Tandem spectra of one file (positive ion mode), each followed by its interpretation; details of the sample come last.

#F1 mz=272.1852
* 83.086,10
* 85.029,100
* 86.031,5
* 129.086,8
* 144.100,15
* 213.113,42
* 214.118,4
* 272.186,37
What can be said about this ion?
The ion is C14H26NO4+. Class: Fatty Acyls. Confidence 1.00. RT 208 s.
Peaks:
- 83.086 = C6H11+
- 85.029 = C4H5O2+
- 213.113 = C11H17O4+
- 272.186 = C14H26NO4+ precursor

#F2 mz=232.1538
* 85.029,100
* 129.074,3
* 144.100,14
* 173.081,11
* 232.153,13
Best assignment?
C11H21NO4, seen as [M+H]+: CAR 4:0. Belongs to acylcarnitine. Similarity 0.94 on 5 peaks. RT 37 s.
Peaks:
- 85.029 = C4H5O2+
- 173.081 = C8H13O4+
- 232.153 = C11H22NO4+ precursor

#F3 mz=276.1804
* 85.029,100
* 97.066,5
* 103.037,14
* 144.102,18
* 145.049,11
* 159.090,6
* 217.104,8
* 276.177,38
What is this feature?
Fragments are those of a acylcarnitine. Mass fits CAR 6:0;O, C13H25NO5, as [M+H]+. The places of the oxygens and of any double bond are not determined. RT 66 s.
Peaks:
- 85.029 = C4H5O2+
- 144.102 = C7H14NO2+
- 145.049 = C6H9O4+
- 276.177 = C13H26NO5+ precursor

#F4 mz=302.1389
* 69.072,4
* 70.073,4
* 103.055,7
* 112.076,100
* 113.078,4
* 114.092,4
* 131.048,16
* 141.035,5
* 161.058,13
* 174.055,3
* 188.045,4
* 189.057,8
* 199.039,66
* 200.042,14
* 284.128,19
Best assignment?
[M+H]+ of C17H19NO4; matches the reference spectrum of O=C(C1OC1C=Cc1ccc2c(c1)OCO2)N1CCCCC1. Belongs to Organoheterocyclic compounds > Benzodioxoles. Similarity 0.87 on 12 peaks. RT 270 s.
Peaks:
- 112.076 = C6H10NO+ from *C(=O)N1CCCCC1
- 114.092 = C6H12NO+ from *C(=O)N1CCCCC1
- 131.048 = C9H7O+
- 199.039 = C12H7O3+
- 284.128 = C17H18NO3+

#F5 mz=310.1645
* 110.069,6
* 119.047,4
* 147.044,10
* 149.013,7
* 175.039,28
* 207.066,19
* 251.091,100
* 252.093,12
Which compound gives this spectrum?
Tentative composition C16H24NO5+. This ion alone may not settle the call. Confidence 0.72. RT 187 s.
Peaks:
- 147.044 = C9H7O2+
- 207.066 = C11H11O4+
- 251.091 = C13H15O5+

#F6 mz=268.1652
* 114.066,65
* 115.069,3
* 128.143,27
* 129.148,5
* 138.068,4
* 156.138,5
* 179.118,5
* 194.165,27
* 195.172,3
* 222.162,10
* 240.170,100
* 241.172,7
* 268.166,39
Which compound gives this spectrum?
Tentative composition C13H22N3O3+. Confidence 0.56. RT 270 s.
Peaks:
- 114.066 = C4H8N3O+
- 128.143 = C8H18N+
- 156.138 = C9H18NO+
- 179.118 = C10H15N2O+
- 194.165 = C11H20N3+
- 240.170 = C12H22N3O2+
- 268.166 = C13H22N3O3+ precursor

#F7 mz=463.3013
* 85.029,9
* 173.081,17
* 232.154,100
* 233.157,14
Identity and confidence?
The ion is C22H43N2O8+. Confidence 0.97. RT 41 s.
Peaks:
- 85.029 = C4H5O2+
- 173.081 = C8H13O4+
- 232.154 = C11H22NO4+

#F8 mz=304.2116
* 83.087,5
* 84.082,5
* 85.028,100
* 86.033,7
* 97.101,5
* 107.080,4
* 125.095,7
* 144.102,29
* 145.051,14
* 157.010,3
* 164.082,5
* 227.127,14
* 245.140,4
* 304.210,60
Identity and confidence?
Fragments are those of a acylcarnitine. Mass fits CAR 8:0;O, C15H29NO5, as [M+H]+. The places of the oxygens and of any double bond are not determined. RT 228 s.
Peaks:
- 84.082 = C5H10N+
- 85.028 = C4H5O2+
- 97.101 = C7H13+
- 144.102 = C7H14NO2+
- 227.127 = C12H19O4+
- 304.210 = C15H30NO5+ precursor

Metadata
Source given for the study: food metagenome
MS platform: maXis
Preparation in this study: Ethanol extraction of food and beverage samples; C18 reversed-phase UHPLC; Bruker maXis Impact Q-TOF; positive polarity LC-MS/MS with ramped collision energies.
Material: food and beverage
Method: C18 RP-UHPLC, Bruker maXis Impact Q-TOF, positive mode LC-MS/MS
Extract: ethanol
Title: Global Foodomics dataset 3500
MassIVE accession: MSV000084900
